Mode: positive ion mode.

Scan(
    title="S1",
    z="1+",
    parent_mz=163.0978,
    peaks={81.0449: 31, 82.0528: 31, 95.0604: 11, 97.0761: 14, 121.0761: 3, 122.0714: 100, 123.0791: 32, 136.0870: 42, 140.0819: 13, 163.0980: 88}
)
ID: Composition C8H11N4+; not identified further. Estimated probability 1.00. Elutes at 11.8 min.
Peak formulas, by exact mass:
  163.0980: precursor
  136.0870: C7H10N3+
  123.0791: C6H9N3+•
  122.0714: C6H8N3+
  97.0761: C5H9N2+
  95.0604: C5H7N2+
  81.0449: C4H5N2+

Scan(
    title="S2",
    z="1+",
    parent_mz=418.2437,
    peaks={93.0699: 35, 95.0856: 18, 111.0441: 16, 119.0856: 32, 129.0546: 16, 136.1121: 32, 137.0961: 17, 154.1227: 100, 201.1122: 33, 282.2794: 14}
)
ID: Composition C20H36NO8+; not identified further. Estimated probability 1.00. Elutes at 11.8 min.
Peak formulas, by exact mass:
  201.1122: C10H17O4+
  154.1227: C9H16NO+
  137.0961: C9H13O+
  129.0546: C6H9O3+
  119.0856: C9H11+
  111.0441: C6H7O2+
  95.0856: C7H11+
  93.0699: C7H9+

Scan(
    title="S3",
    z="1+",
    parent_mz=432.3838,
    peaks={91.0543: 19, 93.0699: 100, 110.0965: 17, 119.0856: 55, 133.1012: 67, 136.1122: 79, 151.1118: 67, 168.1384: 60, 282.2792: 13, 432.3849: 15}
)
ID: C28H50NO2+; most likely C28H49NO2 as [M+H]+. No structure assigned. Estimated probability 0.71. Elutes at 11.8 min.
Peak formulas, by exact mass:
  432.3849: precursor
  282.2792: C18H36NO+
  168.1384: C10H18NO+
  151.1118: C10H15O+
  136.1122: C9H14N+
  133.1012: C10H13+
  119.0856: C9H11+
  110.0965: C7H12N+
  93.0699: C7H9+
  91.0543: C7H7+

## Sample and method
Source given for the study: environmental samples
Instrument: Q Exactive
Study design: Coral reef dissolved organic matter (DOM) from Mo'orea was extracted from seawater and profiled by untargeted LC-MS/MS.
Setting: coral reef, Mo'orea
Material: seawater DOM (PPL extract)
Method: Q Exactive LC-MS/MS, PPL extract
Dataset: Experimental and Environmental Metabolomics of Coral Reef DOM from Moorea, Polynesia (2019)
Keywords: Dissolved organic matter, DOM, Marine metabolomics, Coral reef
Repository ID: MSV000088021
